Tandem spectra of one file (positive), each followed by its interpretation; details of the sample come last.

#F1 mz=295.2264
strong (>30%): 295.226 [C18H31O3+ precursor] 277.215 [C18H29O2+ (loss of H2O)] 278.219
medium (5-30%): 189.111 179.141 [C12H19O+] 259.206 [C18H27O+ (loss of 2 H2O)] 293.208 99.080 [C6H11O+] 97.103 [C7H13+] 151.113 [C10H15O+] 93.071 [C7H9+] 111.083 249.217 163.107 91.052 189.087 159.121 121.101 [C9H13+] 199.151 133.096 175.141 125.084 161.131 [C12H17+] 123.123 147.118 [C11H15+] 109.093 221.152 [C14H21O2+ (loss of C4H10O)] 165.120
weak (<5%): 105.065 125.100 149.133 [C11H17+] 279.130 279.200 123.077 209.157 211.121
Interpretation: The ion is C18H31O3+. Confidence 1.00. Observed at 4.1 min.

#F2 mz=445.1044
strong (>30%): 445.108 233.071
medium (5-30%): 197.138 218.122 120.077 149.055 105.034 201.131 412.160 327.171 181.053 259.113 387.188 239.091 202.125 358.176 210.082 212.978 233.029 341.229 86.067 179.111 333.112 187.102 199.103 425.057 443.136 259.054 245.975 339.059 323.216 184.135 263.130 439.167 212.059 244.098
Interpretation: Unknown. Observed at 1.9 min.

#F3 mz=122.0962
strong (>30%): 122.096 [C8H12N+ precursor] 105.069 [C8H9+ (loss of NH3)]
weak (<5%): 106.072 95.086
Interpretation: The ion is C8H12N+. Confidence 0.99. Observed at 0.9 min.

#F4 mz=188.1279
strong (>30%): 188.128 [C9H18NO3+ precursor] 132.103 [C6H14NO2+ (loss of C3H4O)] 142.123 [C8H16NO+ (loss of CH2O2)] 170.118 [C9H16NO2+ (loss of H2O)]
medium (5-30%): 118.081 142.092 141.093 143.131 132.041 86.099 142.150 86.083 105.033 99.076 100.035 132.079 121.066 [C8H9O+ (loss of CH9NO2)]
weak (<5%): 186.222 144.100 [C7H14NO2+ (loss of C2H4O)] 161.084
Interpretation: C9H18NO3+; most likely C9H17NO3 as [M+H]+. No structure assigned. Class: Carboxylic acids and derivatives. Confidence 0.93. Observed at 2.8 min.

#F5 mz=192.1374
strong (>30%): 192.137 [C12H18NO+ precursor]
medium (5-30%): 122.097 [C8H12N+ (loss of C4H6O)] 105.070 [C8H9+ (loss of C4H9NO)]
weak (<5%): 123.100 106.072
Interpretation: C12H18NO+; most likely C12H17NO as [M+H]+. No structure assigned. Confidence 0.99. Observed at 3.8 min.
Structure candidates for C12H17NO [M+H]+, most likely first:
- N-Phenethylisobutyramide, CC(C)C(=O)NCCc1ccccc1: 0.24
- C4 0 N-Acyl 2-phenylethylamine, CCCC(=O)NCCc1ccccc1: 0.13
- not listed: 0.63

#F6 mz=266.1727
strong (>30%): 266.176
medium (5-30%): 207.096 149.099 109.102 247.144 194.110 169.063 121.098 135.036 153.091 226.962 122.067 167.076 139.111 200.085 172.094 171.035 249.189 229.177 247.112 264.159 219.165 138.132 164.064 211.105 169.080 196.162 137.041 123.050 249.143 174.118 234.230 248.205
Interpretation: No annotation. Observed at 3.8 min.

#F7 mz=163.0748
strong (>30%): 163.076 [C10H11O2+ precursor] 105.034 [C7H5O+ (loss of C3H6O)]
weak (<5%): 106.025 131.047 [C9H7O+ (loss of CH4O)]
Interpretation: The ion is C10H11O2+. Possibly formed in the source. Confidence 0.95. Observed at 4.1 min.

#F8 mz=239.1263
strong (>30%): 163.075 [C10H11O2+ (loss of C3H8O2)]
medium (5-30%): 105.033 [C7H5O+] 164.080
Interpretation: C13H19O4+; most likely C13H18O4 as [M+H]+. No structure assigned. Confidence 0.99. Observed at 3.9 min.
Structure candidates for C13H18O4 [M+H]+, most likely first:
- 1-(2-hydroxypropoxy)propan-2-yl benzoate, CC(O)COCC(C)OC(=O)c1ccccc1: 0.30
- 3-(3-hydroxypropoxy)propyl benzoate, O=C(OCCCOCCCO)c1ccccc1: 0.12
- 2-(2-hydroxypropoxy)propyl benzoate, CC(O)COC(C)COC(=O)c1ccccc1: 0.06
- 1-(1-hydroxypropan-2-yloxy)propan-2-yl benzoate, CC(CO)OCC(C)OC(=O)c1ccccc1: 0.06
- 2-(1-hydroxypropan-2-yloxy)propyl benzoate, CC(CO)OC(C)COC(=O)c1ccccc1: 0.03
- not listed: 0.43

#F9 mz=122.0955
strong (>30%): 105.071 [C8H9+ (loss of NH3)] 122.095 [C8H12N+ precursor]
medium (5-30%): 103.057 106.076
Interpretation: The ion is C8H12N+. Class: Benzene and substituted derivatives. Confidence 1.00. Observed at 0.9 min.

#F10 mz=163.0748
strong (>30%): 163.075 [C10H11O2+ precursor] 105.034 [C7H5O+ (loss of C3H6O)]
weak (<5%): 106.036 149.981 104.987 131.047
Interpretation: The ion is C10H11O2+. Possibly formed in the source. Confidence 0.97. Observed at 3.9 min.

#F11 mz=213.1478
strong (>30%): 195.137 [C12H19O2+ (loss of H2O)] 149.131 [C11H17+ (loss of CH2O2 + H2O)] 213.145 159.116 [C12H15+ (loss of 3 H2O)]
medium (5-30%): 177.128 [C12H17O+ (loss of 2 H2O)] 135.102 [C6H15O3+ (loss of C6H6)] 81.069 [C6H9+] 195.082 111.081 [C7H11O+] 95.075 150.044 109.100 [C8H13+] 133.100 [C10H13+ (loss of C2H8O3)] 150.060 97.066 [C6H9O+] 77.033 99.053 93.077 167.138 91.041 150.131 121.053 117.063 105.033 [C7H5O+] 157.094 93.063 107.079 152.118 196.134
weak (<5%): 111.109 147.121 185.090 196.149 127.026 149.066 112.074
Interpretation: The ion is C12H21O3+. Confidence 0.99. Observed at 4.2 min.

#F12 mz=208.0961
strong (>30%): 208.097 [C11H14NO3+ precursor] 105.071 [C8H9+] 76.040 [C2H6NO2+]
medium (5-30%): 133.063 [C9H9O+ (loss of C2H5NO2)] 106.076 177.064 153.086
weak (<5%): 123.075 149.095 [C10H13O+ (loss of CHNO2)] 91.058 128.068 191.153 82.985 77.044 95.089 133.034 163.103 173.126 75.990 133.090 109.102 [C8H13+ (loss of C3HNO3)] 143.137 99.083 166.120 179.116 162.010 167.075 127.077 139.077 192.147 91.039 [C3H7O3+] 149.067 116.053 189.088 190.240 162.092 [C10H12NO+ (loss of CH2O2)]
Interpretation: C11H14NO3+; most likely C11H13NO3 as [M+H]+. No structure assigned. Confidence 0.95. Observed at 2.8 min.
Structure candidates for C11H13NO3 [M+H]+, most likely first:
- Phenylpropionylglycine, O=C(O)CNC(=O)CCc1ccccc1: 0.21
- not listed: 0.79

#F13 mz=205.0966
strong (>30%): 188.069 [C11H10NO2+ (loss of NH3)] 205.093
medium (5-30%): 105.035 [C7H5O+] 189.119 144.081 [C10H10N+ (loss of CH3NO2)] 159.060
Interpretation: C11H13N2O2+; most likely C11H12N2O2 as [M+H]+. No structure assigned. Confidence 0.91. Observed at 1.2 min.

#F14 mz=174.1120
strong (>30%): 174.113 [C8H16NO3+ precursor] 104.071 [C4H10NO2+ (loss of C4H6O)]
medium (5-30%): 118.087 [C5H12NO2+ (loss of C3H4O)] 128.106 [C7H14NO+ (loss of CH2O2)] 128.084 157.087 [C8H13O3+ (loss of NH3)] 131.968 151.094 156.099 148.009 150.013 96.082 [C6H10N+ (loss of C2H6O3)]
weak (<5%): 113.057 157.105 104.031 142.083 125.105
Interpretation: C8H16NO3+; most likely C8H15NO3 as [M+H]+. No structure assigned. Confidence 0.94. Observed at 2.1 min.

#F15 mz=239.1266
strong (>30%): 163.075 [C10H11O2+ (loss of C3H8O2)]
medium (5-30%): 105.033 [C7H5O+] 164.078 117.090 [C6H13O2+]
weak (<5%): 239.130 [C13H19O4+ precursor] 163.022 106.040
Interpretation: C13H19O4+; most likely C13H18O4 as [M+H]+. No structure assigned. Class: Benzene and substituted derivatives. Confidence 1.00. Observed at 4.1 min.
Structure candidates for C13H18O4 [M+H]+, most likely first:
- 1-(2-hydroxypropoxy)propan-2-yl benzoate, CC(O)COCC(C)OC(=O)c1ccccc1: 0.30
- 3-(3-hydroxypropoxy)propyl benzoate, O=C(OCCCOCCCO)c1ccccc1: 0.12
- 2-(2-hydroxypropoxy)propyl benzoate, CC(O)COC(C)COC(=O)c1ccccc1: 0.06
- 1-(1-hydroxypropan-2-yloxy)propan-2-yl benzoate, CC(CO)OCC(C)OC(=O)c1ccccc1: 0.06
- 2-(1-hydroxypropan-2-yloxy)propyl benzoate, CC(CO)OC(C)COC(=O)c1ccccc1: 0.03
- not listed: 0.43

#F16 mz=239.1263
strong (>30%): 163.074 [C10H11O2+ (loss of C3H8O2)]
medium (5-30%): 105.033 [C7H5O+] 164.075 106.040 239.127 [C13H19O4+ precursor]
weak (<5%): 139.046 182.124 221.113
Interpretation: C13H19O4+; most likely C13H18O4 as [M+H]+. No structure assigned. Class: Benzene and substituted derivatives. Confidence 0.99. Observed at 3.9 min.
Structure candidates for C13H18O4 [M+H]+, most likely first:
- 1-(2-hydroxypropoxy)propan-2-yl benzoate, CC(O)COCC(C)OC(=O)c1ccccc1: 0.30
- 3-(3-hydroxypropoxy)propyl benzoate, O=C(OCCCOCCCO)c1ccccc1: 0.12
- 2-(2-hydroxypropoxy)propyl benzoate, CC(O)COC(C)COC(=O)c1ccccc1: 0.06
- 1-(1-hydroxypropan-2-yloxy)propan-2-yl benzoate, CC(CO)OCC(C)OC(=O)c1ccccc1: 0.06
- 2-(1-hydroxypropan-2-yloxy)propyl benzoate, CC(CO)OC(C)COC(=O)c1ccccc1: 0.03
- not listed: 0.43

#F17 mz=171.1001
strong (>30%): 125.097 [C8H13O+ (loss of CH2O2)] 97.101 [C7H13+ (loss of C2H2O3)]
medium (5-30%): 107.085 [C8H11+ (loss of CH2O2 + H2O)] 153.091 [C9H13O2+ (loss of H2O)] 135.080 [C9H11O+ (loss of 2 H2O)] 83.086 [C6H11+ (loss of C3H4O3)] 98.105 126.100 143.105 [C8H15O2+ (loss of CO)]
weak (<5%): 171.103 [C9H15O3+ precursor] 125.061 93.069 101.098 79.056 111.080 97.061 110.104
Interpretation: The ion is C9H15O3+. Confidence 0.98. Observed at 3.1 min.

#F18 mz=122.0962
strong (>30%): 105.069 [C8H9+ (loss of NH3)] 122.098
medium (5-30%): 103.051 106.070
weak (<5%): 106.056
Interpretation: The ion is C8H12N+. Confidence 1.00. Observed at 0.9 min.

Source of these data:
Source given for the study: environmental samples
Instrument: maXis
Study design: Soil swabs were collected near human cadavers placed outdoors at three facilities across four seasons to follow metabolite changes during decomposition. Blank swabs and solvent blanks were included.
Sample: material: soil swab near human cadaver; method: reverse phase C18, positive ESI, maXis II; treatment: cadaver decomposition; setting: semi-arid steppe facility
Study: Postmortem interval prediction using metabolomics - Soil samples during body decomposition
